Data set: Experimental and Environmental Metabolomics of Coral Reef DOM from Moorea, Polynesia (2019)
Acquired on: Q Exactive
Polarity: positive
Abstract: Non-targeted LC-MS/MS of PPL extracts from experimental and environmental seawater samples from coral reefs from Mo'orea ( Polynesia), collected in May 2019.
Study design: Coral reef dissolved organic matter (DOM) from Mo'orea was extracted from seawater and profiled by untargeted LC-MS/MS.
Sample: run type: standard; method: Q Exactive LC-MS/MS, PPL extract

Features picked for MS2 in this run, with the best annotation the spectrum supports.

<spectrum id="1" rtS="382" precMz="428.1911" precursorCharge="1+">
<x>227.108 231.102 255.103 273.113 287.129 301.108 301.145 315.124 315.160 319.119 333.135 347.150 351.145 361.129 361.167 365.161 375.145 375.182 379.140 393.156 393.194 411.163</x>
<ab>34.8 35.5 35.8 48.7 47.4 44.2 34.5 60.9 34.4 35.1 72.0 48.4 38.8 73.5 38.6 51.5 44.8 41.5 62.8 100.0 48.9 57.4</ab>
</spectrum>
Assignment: Likely formula C20H26O9 ([M+NH4]+, ion C20H30NO9+). Confidence 0.95.
Peak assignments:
  227.108 C15H15O2+
  231.102 C14H15O3+
  287.129 C17H19O4+
  301.108 C17H17O5+
  301.145 C18H21O4+
  315.124 C18H19O5+
  315.160 C19H23O4+
  319.119 C17H19O6+
  347.150 C19H23O6+ (loss of CH7NO3)
  361.129 C19H21O7+ (loss of CH9NO2)
  375.145 C20H23O7+ (loss of 2 H2O + NH3)
  379.140 C19H23O8+ (loss of CH7NO)
  393.156 C20H25O8+ (loss of H2O + NH3)

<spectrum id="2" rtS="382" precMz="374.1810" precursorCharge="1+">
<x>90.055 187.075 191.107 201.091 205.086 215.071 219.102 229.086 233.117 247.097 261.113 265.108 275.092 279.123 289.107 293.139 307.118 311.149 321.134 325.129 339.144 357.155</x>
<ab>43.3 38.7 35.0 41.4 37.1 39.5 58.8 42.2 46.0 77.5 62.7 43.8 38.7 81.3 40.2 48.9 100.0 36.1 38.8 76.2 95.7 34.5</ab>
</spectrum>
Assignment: Composition C17H28NO8+; not identified further. Confidence 1.00.
Peak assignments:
  187.075 C12H11O2+
  191.107 C12H15O2+
  201.091 C13H13O2+
  205.086 C12H13O3+
  229.086 C14H13O3+
  233.117 C14H17O3+
  247.097 C14H15O4+
  261.113 C15H17O4+
  265.108 C14H17O5+
  275.092 C15H15O5+ (loss of C2H13NO3)
  279.123 C15H19O5+ (loss of C2H9NO3)
  289.107 C16H17O5+ (loss of CH11NO3)
  293.139 C16H21O5+ (loss of CH7NO3)
  307.118 C16H19O6+ (loss of CH9NO2)
  311.149 C16H23O6+ (loss of CH5NO2)
  321.134 C17H21O6+ (loss of 2 H2O + NH3)
  325.129 C16H21O7+ (loss of CH7NO)
  339.144 C17H23O7+ (loss of H2O + NH3)
  357.155 C17H25O8+ (loss of NH3)

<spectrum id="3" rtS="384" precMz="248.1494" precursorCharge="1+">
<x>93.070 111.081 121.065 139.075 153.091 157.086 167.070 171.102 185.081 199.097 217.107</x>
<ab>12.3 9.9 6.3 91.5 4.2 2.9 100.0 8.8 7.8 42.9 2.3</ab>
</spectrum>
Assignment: Likely formula C11H18O5 ([M+NH4]+, ion C11H22NO5+). Class: Keto acids and derivatives. Confidence 0.99.
Peak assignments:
  93.070 C7H9+
  111.081 C7H11O+
  121.065 C8H9O+
  139.075 C8H11O2+
  153.091 C9H13O2+ (loss of C2H9NO3)
  167.070 C9H11O3+ (loss of C2H11NO2)
  171.102 C9H15O3+ (loss of C2H7NO2)
  185.081 C9H13O4+ (loss of C2H9NO)
  199.097 C10H15O4+ (loss of CH7NO)

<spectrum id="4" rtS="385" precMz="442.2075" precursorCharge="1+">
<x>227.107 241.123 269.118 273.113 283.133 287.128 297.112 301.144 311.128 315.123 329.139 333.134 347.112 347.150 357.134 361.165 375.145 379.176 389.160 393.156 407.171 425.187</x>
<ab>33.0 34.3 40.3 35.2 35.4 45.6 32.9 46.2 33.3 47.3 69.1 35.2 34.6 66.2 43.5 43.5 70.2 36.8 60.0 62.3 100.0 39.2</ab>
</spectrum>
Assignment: Likely formula C21H28O9 ([M+NH4]+, ion C21H32NO9+). Confidence 0.98.
Peak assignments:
  227.107 C15H15O2+
  241.123 C16H17O2+
  283.133 C18H19O3+
  297.112 C18H17O4+
  301.144 C18H21O4+
  311.128 C19H19O4+
  315.123 C18H19O5+
  329.139 C19H21O5+
  333.134 C18H21O6+
  347.112 C18H19O7+ (loss of C3H13NO2)
  347.150 C19H23O6+ (loss of C2H9NO3)
  357.134 C20H21O6+ (loss of CH11NO3)
  361.165 C20H25O6+ (loss of CH7NO3)
  375.145 C20H23O7+ (loss of CH9NO2)
  379.176 C20H27O7+ (loss of CH5NO2)
  389.160 C21H25O7+ (loss of 2 H2O + NH3)
  393.156 C20H25O8+ (loss of CH7NO)
  407.171 C21H27O8+ (loss of H2O + NH3)

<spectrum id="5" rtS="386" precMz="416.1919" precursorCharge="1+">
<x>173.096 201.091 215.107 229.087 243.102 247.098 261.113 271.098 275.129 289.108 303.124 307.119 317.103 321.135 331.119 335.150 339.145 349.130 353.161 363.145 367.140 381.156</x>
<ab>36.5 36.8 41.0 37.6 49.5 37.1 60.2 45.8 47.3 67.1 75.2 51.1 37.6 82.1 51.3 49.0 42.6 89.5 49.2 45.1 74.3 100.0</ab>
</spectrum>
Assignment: Likely formula C19H26O9 ([M+NH4]+, ion C19H30NO9+). Confidence 0.96.
Peak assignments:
  173.096 C12H13O+
  201.091 C13H13O2+
  215.107 C14H15O2+
  271.098 C16H15O4+
  275.129 C16H19O4+
  303.124 C17H19O5+
  307.119 C16H19O6+
  317.103 C17H17O6+ (loss of C2H13NO3)
  321.135 C17H21O6+ (loss of C2H9NO3)
  331.119 C18H19O6+ (loss of CH11NO3)
  335.150 C18H23O6+ (loss of CH7NO3)
  349.130 C18H21O7+ (loss of CH9NO2)
  353.161 C18H25O7+ (loss of CH5NO2)
  363.145 C19H23O7+ (loss of 2 H2O + NH3)
  381.156 C19H25O8+ (loss of H2O + NH3)

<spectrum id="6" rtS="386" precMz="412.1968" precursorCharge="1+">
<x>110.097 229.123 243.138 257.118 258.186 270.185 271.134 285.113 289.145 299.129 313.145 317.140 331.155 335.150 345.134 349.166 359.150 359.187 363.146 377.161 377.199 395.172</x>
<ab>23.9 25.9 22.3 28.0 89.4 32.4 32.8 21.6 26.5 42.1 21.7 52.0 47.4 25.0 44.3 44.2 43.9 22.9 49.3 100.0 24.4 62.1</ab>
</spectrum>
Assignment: Composition C20H30NO8+; not identified further. Confidence 1.00.
Peak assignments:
  229.123 C15H17O2+
  243.138 C16H19O2+
  258.186 C17H24NO+
  270.185 C18H24NO+
  271.134 C17H19O3+
  285.113 C17H17O4+
  289.145 C17H21O4+
  299.129 C18H19O4+
  313.145 C19H21O4+ (loss of CH9NO4)
  317.140 C18H21O5+ (loss of C2H9NO3)
  331.155 C19H23O5+ (loss of CH7NO3)
  345.134 C19H21O6+ (loss of CH9NO2)
  349.166 C19H25O6+ (loss of CH5NO2)
  359.150 C20H23O6+ (loss of 2 H2O + NH3)
  377.161 C20H25O7+ (loss of H2O + NH3)
  395.172 C20H27O8+ (loss of NH3)

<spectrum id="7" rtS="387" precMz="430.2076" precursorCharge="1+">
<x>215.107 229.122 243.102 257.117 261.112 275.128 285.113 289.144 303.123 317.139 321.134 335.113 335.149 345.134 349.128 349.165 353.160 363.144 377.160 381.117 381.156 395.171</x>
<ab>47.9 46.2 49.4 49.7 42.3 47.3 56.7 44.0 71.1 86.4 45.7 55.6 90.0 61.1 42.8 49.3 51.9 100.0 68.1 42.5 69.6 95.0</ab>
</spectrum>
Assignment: Likely formula C20H28O9 ([M+NH4]+, ion C20H32NO9+). Confidence 0.95.
Peak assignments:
  215.107 C14H15O2+
  229.122 C15H17O2+
  285.113 C17H17O4+
  289.144 C17H21O4+
  303.123 C17H19O5+
  317.139 C18H21O5+
  321.134 C17H21O6+
  335.113 C17H19O7+ (loss of C3H13NO2)
  335.149 C18H23O6+ (loss of C2H9NO3)
  345.134 C19H21O6+ (loss of CH11NO3)
  349.128 C18H21O7+ (loss of C2H11NO2)
  349.165 C19H25O6+ (loss of CH7NO3)
  353.160 C18H25O7+ (loss of C2H7NO2)
  363.144 C19H23O7+ (loss of CH9NO2)
  377.160 C20H25O7+ (loss of 2 H2O + NH3)
  381.156 C19H25O8+ (loss of CH7NO)
  395.171 C20H27O8+ (loss of H2O + NH3)

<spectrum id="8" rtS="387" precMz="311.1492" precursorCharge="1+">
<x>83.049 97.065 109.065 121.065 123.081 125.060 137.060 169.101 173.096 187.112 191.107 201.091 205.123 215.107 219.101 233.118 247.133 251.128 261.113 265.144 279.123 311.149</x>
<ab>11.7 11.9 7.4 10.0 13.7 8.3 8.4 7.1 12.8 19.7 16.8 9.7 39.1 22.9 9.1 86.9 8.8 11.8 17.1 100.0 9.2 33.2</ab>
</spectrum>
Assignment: Composition C16H23O6+; not identified further. Confidence 1.00.
Peak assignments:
  83.049 C5H7O+
  97.065 C6H9O+
  109.065 C7H9O+
  121.065 C8H9O+
  123.081 C8H11O+
  125.060 C7H9O2+
  137.060 C8H9O2+
  169.101 C13H13+
  173.096 C12H13O+
  187.112 C13H15O+
  191.107 C12H15O2+
  201.091 C13H13O2+
  205.123 C13H17O2+
  215.107 C14H15O2+ (loss of C2H8O4)
  219.101 C13H15O3+ (loss of C3H8O3)
  233.118 C14H17O3+ (loss of C2H6O3)
  247.133 C15H19O3+ (loss of CH2O2 + H2O)
  251.128 C14H19O4+ (loss of C2H4O2)
  261.113 C15H17O4+ (loss of CH6O2)
  265.144 C15H21O4+ (loss of CH2O2)
  279.123 C15H19O5+ (loss of CH4O)
  311.149 C16H23O6+ precursor

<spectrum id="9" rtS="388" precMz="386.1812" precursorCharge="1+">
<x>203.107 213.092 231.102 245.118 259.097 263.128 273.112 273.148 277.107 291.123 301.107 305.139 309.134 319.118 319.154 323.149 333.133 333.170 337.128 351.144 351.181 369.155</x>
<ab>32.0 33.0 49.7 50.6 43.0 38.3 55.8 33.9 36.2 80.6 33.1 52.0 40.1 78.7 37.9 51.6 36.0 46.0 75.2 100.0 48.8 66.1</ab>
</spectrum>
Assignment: Likely formula C18H24O8 ([M+NH4]+, ion C18H28NO8+). Confidence 0.99.
Peak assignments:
  203.107 C13H15O2+
  245.118 C15H17O3+
  259.097 C15H15O4+
  263.128 C15H19O4+
  273.112 C16H17O4+
  273.148 C17H21O3+
  277.107 C15H17O5+
  291.123 C16H19O5+ (loss of C2H9NO3)
  301.107 C17H17O5+ (loss of CH11NO3)
  305.139 C17H21O5+ (loss of CH7NO3)
  309.134 C16H21O6+ (loss of C2H7NO2)
  319.118 C17H19O6+ (loss of CH9NO2)
  323.149 C17H23O6+ (loss of CH5NO2)
  333.133 C18H21O6+ (loss of 2 H2O + NH3)
  337.128 C17H21O7+ (loss of CH7NO)
  351.144 C18H23O7+ (loss of H2O + NH3)
  369.155 C18H25O8+ (loss of NH3)

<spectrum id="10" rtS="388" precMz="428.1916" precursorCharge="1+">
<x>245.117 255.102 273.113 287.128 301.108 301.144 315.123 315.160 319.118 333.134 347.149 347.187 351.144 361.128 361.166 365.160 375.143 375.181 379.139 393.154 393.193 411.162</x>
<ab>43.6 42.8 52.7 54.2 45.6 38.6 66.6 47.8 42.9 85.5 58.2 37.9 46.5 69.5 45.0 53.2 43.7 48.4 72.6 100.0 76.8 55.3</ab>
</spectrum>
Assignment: Likely formula C20H26O9 ([M+NH4]+, ion C20H30NO9+). Confidence 0.95.
Peak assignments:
  245.117 C15H17O3+
  287.128 C17H19O4+
  301.108 C17H17O5+
  301.144 C18H21O4+
  315.123 C18H19O5+
  315.160 C19H23O4+
  319.118 C17H19O6+
  333.134 C18H21O6+ (loss of C2H9NO3)
  347.149 C19H23O6+ (loss of CH7NO3)
  351.144 C18H23O7+ (loss of C2H7NO2)
  361.128 C19H21O7+ (loss of CH9NO2)
  365.160 C19H25O7+ (loss of CH5NO2)
  375.143 C20H23O7+ (loss of 2 H2O + NH3)
  379.139 C19H23O8+ (loss of CH7NO)
  393.154 C20H25O8+ (loss of H2O + NH3)

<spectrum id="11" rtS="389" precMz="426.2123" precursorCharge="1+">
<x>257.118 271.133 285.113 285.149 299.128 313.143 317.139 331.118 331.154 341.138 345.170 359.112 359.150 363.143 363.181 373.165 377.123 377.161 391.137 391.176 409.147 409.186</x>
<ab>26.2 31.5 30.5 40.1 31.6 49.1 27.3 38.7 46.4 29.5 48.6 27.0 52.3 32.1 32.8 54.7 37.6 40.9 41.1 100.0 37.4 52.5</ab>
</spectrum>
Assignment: Likely formula C21H28O8 ([M+NH4]+, ion C21H32NO8+). Confidence 0.97.
Peak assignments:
  285.149 C18H21O3+
  299.128 C18H19O4+
  313.143 C19H21O4+
  317.139 C18H21O5+
  331.118 C18H19O6+ (loss of C3H13NO2)
  331.154 C19H23O5+ (loss of C2H9NO3)
  341.138 C20H21O5+ (loss of CH11NO3)
  345.170 C20H25O5+ (loss of CH7NO3)
  359.150 C20H23O6+ (loss of CH9NO2)
  363.143 C19H23O7+ (loss of C2H9NO)
  363.181 C20H27O6+ (loss of CH5NO2)
  373.165 C21H25O6+ (loss of 2 H2O + NH3)
  377.161 C20H25O7+ (loss of CH7NO)
  391.176 C21H27O7+ (loss of H2O + NH3)
  409.186 C21H29O8+ (loss of NH3)

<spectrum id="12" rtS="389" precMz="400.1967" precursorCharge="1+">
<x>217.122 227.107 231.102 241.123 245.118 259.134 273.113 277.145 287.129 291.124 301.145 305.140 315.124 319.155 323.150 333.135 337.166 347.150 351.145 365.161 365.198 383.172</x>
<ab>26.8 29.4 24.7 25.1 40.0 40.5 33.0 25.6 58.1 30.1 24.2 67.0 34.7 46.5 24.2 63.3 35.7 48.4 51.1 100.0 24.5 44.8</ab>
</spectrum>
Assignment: Likely formula C19H26O8 ([M+NH4]+, ion C19H30NO8+). Confidence 0.99.
Peak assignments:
  217.122 C14H17O2+
  241.123 C16H17O2+
  259.134 C16H19O3+
  273.113 C16H17O4+
  277.145 C16H21O4+
  287.129 C17H19O4+
  291.124 C16H19O5+
  315.124 C18H19O5+ (loss of CH11NO3)
  323.150 C17H23O6+ (loss of C2H7NO2)
  347.150 C19H23O6+ (loss of 2 H2O + NH3)
  365.161 C19H25O7+ (loss of H2O + NH3)

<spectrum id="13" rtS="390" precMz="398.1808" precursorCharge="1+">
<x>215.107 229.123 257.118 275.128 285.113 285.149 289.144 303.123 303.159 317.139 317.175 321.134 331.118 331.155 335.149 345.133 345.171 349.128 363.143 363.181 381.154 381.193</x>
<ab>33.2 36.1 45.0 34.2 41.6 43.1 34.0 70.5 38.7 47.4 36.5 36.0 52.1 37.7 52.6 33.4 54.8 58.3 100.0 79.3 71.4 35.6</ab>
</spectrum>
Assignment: Composition C19H28NO8+; not identified further. Confidence 1.00.
Peak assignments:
  215.107 C14H15O2+
  229.123 C15H17O2+
  257.118 C16H17O3+
  275.128 C16H19O4+
  285.113 C17H17O4+
  285.149 C18H21O3+
  289.144 C17H21O4+
  303.123 C17H19O5+ (loss of C2H9NO3)
  303.159 C18H23O4+ (loss of CH5NO4)
  317.139 C18H21O5+ (loss of CH7NO3)
  321.134 C17H21O6+ (loss of C2H7NO2)
  331.118 C18H19O6+ (loss of CH9NO2)
  335.149 C18H23O6+ (loss of CH5NO2)
  345.133 C19H21O6+ (loss of 2 H2O + NH3)
  349.128 C18H21O7+ (loss of CH7NO)
  363.143 C19H23O7+ (loss of H2O + NH3)
  381.154 C19H25O8+ (loss of NH3)

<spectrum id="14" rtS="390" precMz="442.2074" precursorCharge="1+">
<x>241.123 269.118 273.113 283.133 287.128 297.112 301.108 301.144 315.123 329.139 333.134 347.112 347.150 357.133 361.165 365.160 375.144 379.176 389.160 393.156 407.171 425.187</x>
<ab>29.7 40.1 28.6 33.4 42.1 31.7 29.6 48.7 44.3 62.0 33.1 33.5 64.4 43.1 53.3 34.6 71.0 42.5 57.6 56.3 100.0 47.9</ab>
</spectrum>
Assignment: Likely formula C21H28O9 ([M+NH4]+, ion C21H32NO9+). Confidence 0.98.
Peak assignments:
  241.123 C16H17O2+
  283.133 C18H19O3+
  297.112 C18H17O4+
  301.144 C18H21O4+
  315.123 C18H19O5+
  329.139 C19H21O5+
  333.134 C18H21O6+
  347.112 C18H19O7+ (loss of C3H13NO2)
  347.150 C19H23O6+ (loss of C2H9NO3)
  357.133 C20H21O6+ (loss of CH11NO3)
  361.165 C20H25O6+ (loss of CH7NO3)
  365.160 C19H25O7+ (loss of C2H7NO2)
  375.144 C20H23O7+ (loss of CH9NO2)
  379.176 C20H27O7+ (loss of CH5NO2)
  389.160 C21H25O7+ (loss of 2 H2O + NH3)
  393.156 C20H25O8+ (loss of CH7NO)
  407.171 C21H27O8+ (loss of H2O + NH3)

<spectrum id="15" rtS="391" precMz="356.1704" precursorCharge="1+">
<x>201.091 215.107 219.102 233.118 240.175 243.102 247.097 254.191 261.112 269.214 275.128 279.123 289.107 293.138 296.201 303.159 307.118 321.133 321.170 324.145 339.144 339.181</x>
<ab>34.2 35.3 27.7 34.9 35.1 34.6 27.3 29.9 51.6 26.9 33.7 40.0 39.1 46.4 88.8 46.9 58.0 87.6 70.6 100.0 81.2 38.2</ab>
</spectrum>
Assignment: Composition C17H26NO7+; not identified further. Confidence 0.99.
Peak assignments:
  215.107 C14H15O2+
  219.102 C13H15O3+
  233.118 C14H17O3+
  243.102 C15H15O3+
  247.097 C14H15O4+
  261.112 C15H17O4+ (loss of C2H9NO3)
  275.128 C16H19O4+ (loss of CH7NO3)
  279.123 C15H19O5+ (loss of C2H7NO2)
  289.107 C16H17O5+ (loss of CH9NO2)
  293.138 C16H21O5+ (loss of CH5NO2)
  307.118 C16H19O6+ (loss of CH7NO)
  321.133 C17H21O6+ (loss of H2O + NH3)
  324.145 C16H22NO6+ (loss of CH4O)
  339.144 C17H23O7+ (loss of NH3)

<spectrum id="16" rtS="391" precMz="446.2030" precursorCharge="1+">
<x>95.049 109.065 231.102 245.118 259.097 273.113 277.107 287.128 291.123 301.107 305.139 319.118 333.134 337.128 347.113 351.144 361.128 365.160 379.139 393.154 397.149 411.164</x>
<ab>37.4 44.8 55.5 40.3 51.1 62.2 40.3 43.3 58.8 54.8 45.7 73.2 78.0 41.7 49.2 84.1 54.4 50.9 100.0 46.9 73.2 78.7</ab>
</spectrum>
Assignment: Likely formula C20H28O10 ([M+NH4]+, ion C20H32NO10+). Confidence 0.95.
Peak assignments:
  95.049 C6H7O+
  109.065 C7H9O+
  231.102 C14H15O3+
  245.118 C15H17O3+
  287.128 C17H19O4+
  301.107 C17H17O5+
  305.139 C17H21O5+
  319.118 C17H19O6+
  333.134 C18H21O6+
  337.128 C17H21O7+
  347.113 C18H19O7+ (loss of C2H13NO3)
  351.144 C18H23O7+ (loss of C2H9NO3)
  361.128 C19H21O7+ (loss of CH11NO3)
  365.160 C19H25O7+ (loss of CH7NO3)
  379.139 C19H23O8+ (loss of CH9NO2)
  393.154 C20H25O8+ (loss of 2 H2O + NH3)
  397.149 C19H25O9+ (loss of CH7NO)
  411.164 C20H27O9+ (loss of H2O + NH3)

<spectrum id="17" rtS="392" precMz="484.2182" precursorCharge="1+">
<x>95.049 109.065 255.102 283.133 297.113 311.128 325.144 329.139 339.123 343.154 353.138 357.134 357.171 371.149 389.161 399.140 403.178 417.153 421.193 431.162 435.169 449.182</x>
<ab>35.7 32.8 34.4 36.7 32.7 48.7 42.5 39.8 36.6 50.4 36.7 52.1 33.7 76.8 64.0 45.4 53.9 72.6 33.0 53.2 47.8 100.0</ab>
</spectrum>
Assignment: Likely formula C23H30O10 ([M+NH4]+, ion C23H34NO10+). Confidence 0.96.
Peak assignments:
  95.049 C6H7O+
  109.065 C7H9O+
  255.102 C16H15O3+
  325.144 C20H21O4+
  339.123 C20H19O5+
  343.154 C20H23O5+
  353.138 C21H21O5+
  357.134 C20H21O6+
  357.171 C21H25O5+
  371.149 C21H23O6+
  449.182 C23H29O9+ (loss of H2O + NH3)

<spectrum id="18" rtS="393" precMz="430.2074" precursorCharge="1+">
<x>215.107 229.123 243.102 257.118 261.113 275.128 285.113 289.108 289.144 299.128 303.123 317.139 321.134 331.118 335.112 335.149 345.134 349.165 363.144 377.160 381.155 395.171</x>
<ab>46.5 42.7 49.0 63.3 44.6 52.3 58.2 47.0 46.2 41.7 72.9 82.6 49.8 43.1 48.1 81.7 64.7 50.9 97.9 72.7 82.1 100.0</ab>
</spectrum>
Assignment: Likely formula C20H28O9 ([M+NH4]+, ion C20H32NO9+). Confidence 1.00.
Peak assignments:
  215.107 C14H15O2+
  229.123 C15H17O2+
  285.113 C17H17O4+
  289.144 C17H21O4+
  299.128 C18H19O4+
  303.123 C17H19O5+
  317.139 C18H21O5+
  321.134 C17H21O6+
  331.118 C18H19O6+ (loss of C2H13NO3)
  335.112 C17H19O7+ (loss of C3H13NO2)
  335.149 C18H23O6+ (loss of C2H9NO3)
  345.134 C19H21O6+ (loss of CH11NO3)
  349.165 C19H25O6+ (loss of CH7NO3)
  363.144 C19H23O7+ (loss of CH9NO2)
  377.160 C20H25O7+ (loss of 2 H2O + NH3)
  381.155 C19H25O8+ (loss of CH7NO)
  395.171 C20H27O8+ (loss of H2O + NH3)

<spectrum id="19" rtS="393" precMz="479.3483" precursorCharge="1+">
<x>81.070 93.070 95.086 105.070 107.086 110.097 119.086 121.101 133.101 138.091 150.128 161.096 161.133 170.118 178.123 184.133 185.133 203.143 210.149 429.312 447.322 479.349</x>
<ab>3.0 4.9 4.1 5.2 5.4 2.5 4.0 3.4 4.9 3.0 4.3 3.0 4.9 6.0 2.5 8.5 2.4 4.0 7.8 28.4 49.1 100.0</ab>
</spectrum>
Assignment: Likely formula C27H46N2O5 ([M+H]+, ion C27H47N2O5+). Confidence 0.97.
Peak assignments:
  81.070 C6H9+
  93.070 C7H9+
  95.086 C7H11+
  105.070 C8H9+
  107.086 C8H11+
  110.097 C7H12N+
  119.086 C9H11+
  121.101 C9H13+
  133.101 C10H13+
  138.091 C8H12NO+
  150.128 C10H16N+
  161.096 C11H13O+
  161.133 C12H17+
  170.118 C9H16NO2+
  178.123 C11H16NO+
  184.133 C10H18NO2+
  185.133 C14H17+
  203.143 C14H19O+
  210.149 C12H20NO2+
  429.312 C26H41N2O3+ (loss of CH6O2)
  447.322 C26H43N2O4+ (loss of CH4O)
  479.349 C27H47N2O5+ precursor

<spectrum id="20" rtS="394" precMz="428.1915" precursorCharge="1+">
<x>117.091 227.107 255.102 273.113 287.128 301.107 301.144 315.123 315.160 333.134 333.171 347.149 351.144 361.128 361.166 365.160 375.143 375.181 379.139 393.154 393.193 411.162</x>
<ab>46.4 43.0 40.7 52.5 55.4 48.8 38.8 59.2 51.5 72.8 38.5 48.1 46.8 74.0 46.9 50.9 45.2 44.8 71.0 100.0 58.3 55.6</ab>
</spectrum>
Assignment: Likely formula C20H26O9 ([M+NH4]+, ion C20H30NO9+). Confidence 0.95.
Peak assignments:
  117.091 C6H13O2+
  227.107 C15H15O2+
  287.128 C17H19O4+
  301.107 C17H17O5+
  301.144 C18H21O4+
  315.123 C18H19O5+
  315.160 C19H23O4+
  333.134 C18H21O6+ (loss of C2H9NO3)
  333.171 C19H25O5+ (loss of CH5NO4)
  347.149 C19H23O6+ (loss of CH7NO3)
  351.144 C18H23O7+ (loss of C2H7NO2)
  361.128 C19H21O7+ (loss of CH9NO2)
  365.160 C19H25O7+ (loss of CH5NO2)
  375.143 C20H23O7+ (loss of 2 H2O + NH3)
  379.139 C19H23O8+ (loss of CH7NO)
  393.154 C20H25O8+ (loss of H2O + NH3)

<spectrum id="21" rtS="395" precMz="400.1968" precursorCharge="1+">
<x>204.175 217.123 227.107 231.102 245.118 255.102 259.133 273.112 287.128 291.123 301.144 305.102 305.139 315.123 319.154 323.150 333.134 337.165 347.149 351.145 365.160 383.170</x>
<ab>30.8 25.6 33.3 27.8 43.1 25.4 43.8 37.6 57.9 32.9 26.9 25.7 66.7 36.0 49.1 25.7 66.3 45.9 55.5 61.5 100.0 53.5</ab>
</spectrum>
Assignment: Composition C19H30NO8+; not identified further. Confidence 1.00.
Peak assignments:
  204.175 C14H22N+
  217.123 C14H17O2+
  255.102 C16H15O3+
  259.133 C16H19O3+
  273.112 C16H17O4+
  287.128 C17H19O4+
  291.123 C16H19O5+
  301.144 C18H21O4+ (loss of CH9NO4)
  305.102 C16H17O6+ (loss of C3H13NO2)
  305.139 C17H21O5+ (loss of C2H9NO3)
  315.123 C18H19O5+ (loss of CH11NO3)
  319.154 C18H23O5+ (loss of CH7NO3)
  323.150 C17H23O6+ (loss of C2H7NO2)
  333.134 C18H21O6+ (loss of CH9NO2)
  337.165 C18H25O6+ (loss of CH5NO2)
  347.149 C19H23O6+ (loss of 2 H2O + NH3)
  351.145 C18H23O7+ (loss of CH7NO)
  365.160 C19H25O7+ (loss of H2O + NH3)
  383.170 C19H27O8+ (loss of NH3)

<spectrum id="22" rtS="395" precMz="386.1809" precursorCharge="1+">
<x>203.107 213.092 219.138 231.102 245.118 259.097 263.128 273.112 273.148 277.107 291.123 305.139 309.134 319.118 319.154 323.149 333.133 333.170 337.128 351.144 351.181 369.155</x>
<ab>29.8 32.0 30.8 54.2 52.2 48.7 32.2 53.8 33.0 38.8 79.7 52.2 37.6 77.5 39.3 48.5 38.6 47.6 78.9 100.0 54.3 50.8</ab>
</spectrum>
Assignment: Likely formula C18H24O8 ([M+NH4]+, ion C18H28NO8+). Confidence 0.98.
Peak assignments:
  203.107 C13H15O2+
  219.138 C14H19O2+
  245.118 C15H17O3+
  259.097 C15H15O4+
  263.128 C15H19O4+
  273.112 C16H17O4+
  273.148 C17H21O3+
  277.107 C15H17O5+
  291.123 C16H19O5+ (loss of C2H9NO3)
  305.139 C17H21O5+ (loss of CH7NO3)
  309.134 C16H21O6+ (loss of C2H7NO2)
  319.118 C17H19O6+ (loss of CH9NO2)
  323.149 C17H23O6+ (loss of CH5NO2)
  333.133 C18H21O6+ (loss of 2 H2O + NH3)
  337.128 C17H21O7+ (loss of CH7NO)
  351.144 C18H23O7+ (loss of H2O + NH3)
  369.155 C18H25O8+ (loss of NH3)

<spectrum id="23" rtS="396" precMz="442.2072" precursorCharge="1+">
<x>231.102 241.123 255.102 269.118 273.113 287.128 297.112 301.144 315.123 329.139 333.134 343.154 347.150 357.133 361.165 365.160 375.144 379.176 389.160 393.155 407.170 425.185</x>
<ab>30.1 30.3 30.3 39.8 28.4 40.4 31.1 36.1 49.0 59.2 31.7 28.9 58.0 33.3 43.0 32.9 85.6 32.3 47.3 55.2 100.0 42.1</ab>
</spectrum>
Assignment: Likely formula C21H28O9 ([M+NH4]+, ion C21H32NO9+). Confidence 0.97.
Peak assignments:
  231.102 C14H15O3+
  241.123 C16H17O2+
  297.112 C18H17O4+
  301.144 C18H21O4+
  315.123 C18H19O5+
  329.139 C19H21O5+
  333.134 C18H21O6+
  343.154 C20H23O5+ (loss of CH9NO4)
  347.150 C19H23O6+ (loss of C2H9NO3)
  357.133 C20H21O6+ (loss of CH11NO3)
  361.165 C20H25O6+ (loss of CH7NO3)
  365.160 C19H25O7+ (loss of C2H7NO2)
  375.144 C20H23O7+ (loss of CH9NO2)
  379.176 C20H27O7+ (loss of CH5NO2)
  389.160 C21H25O7+ (loss of 2 H2O + NH3)
  393.155 C20H25O8+ (loss of CH7NO)
  407.170 C21H27O8+ (loss of H2O + NH3)

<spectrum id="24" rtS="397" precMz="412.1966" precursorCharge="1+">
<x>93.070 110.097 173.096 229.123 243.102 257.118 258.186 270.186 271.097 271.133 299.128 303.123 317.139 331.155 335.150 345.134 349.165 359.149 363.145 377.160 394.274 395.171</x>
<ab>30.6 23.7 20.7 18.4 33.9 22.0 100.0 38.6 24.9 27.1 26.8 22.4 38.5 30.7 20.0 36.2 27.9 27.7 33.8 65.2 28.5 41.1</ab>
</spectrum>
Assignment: Composition C20H30NO8+; not identified further. Confidence 1.00.
Peak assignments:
  93.070 C7H9+
  173.096 C12H13O+
  229.123 C15H17O2+
  258.186 C17H24NO+
  270.186 C18H24NO+
  271.133 C17H19O3+
  299.128 C18H19O4+
  303.123 C17H19O5+
  317.139 C18H21O5+ (loss of C2H9NO3)
  331.155 C19H23O5+ (loss of CH7NO3)
  335.150 C18H23O6+ (loss of C2H7NO2)
  345.134 C19H21O6+ (loss of CH9NO2)
  349.165 C19H25O6+ (loss of CH5NO2)
  359.149 C20H23O6+ (loss of 2 H2O + NH3)
  363.145 C19H23O7+ (loss of CH7NO)
  377.160 C20H25O7+ (loss of H2O + NH3)
  395.171 C20H27O8+ (loss of NH3)

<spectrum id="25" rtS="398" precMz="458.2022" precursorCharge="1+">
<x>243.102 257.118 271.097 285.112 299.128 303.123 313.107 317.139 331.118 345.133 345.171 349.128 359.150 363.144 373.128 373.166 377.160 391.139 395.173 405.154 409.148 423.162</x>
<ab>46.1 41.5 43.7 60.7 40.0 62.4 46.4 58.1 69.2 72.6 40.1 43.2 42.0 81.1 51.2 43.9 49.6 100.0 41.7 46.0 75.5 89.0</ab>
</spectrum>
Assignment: Likely formula C21H28O10 ([M+NH4]+, ion C21H32NO10+). Confidence 0.95.
Peak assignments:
  243.102 C15H15O3+
  299.128 C18H19O4+
  313.107 C18H17O5+
  317.139 C18H21O5+
  331.118 C18H19O6+
  345.133 C19H21O6+
  345.171 C20H25O5+
  349.128 C18H21O7+
  359.150 C20H23O6+ (loss of CH9NO4)
  363.144 C19H23O7+ (loss of C2H9NO3)
  373.128 C20H21O7+ (loss of CH11NO3)
  377.160 C20H25O7+ (loss of CH7NO3)
  391.139 C20H23O8+ (loss of CH9NO2)
  405.154 C21H25O8+ (loss of 2 H2O + NH3)
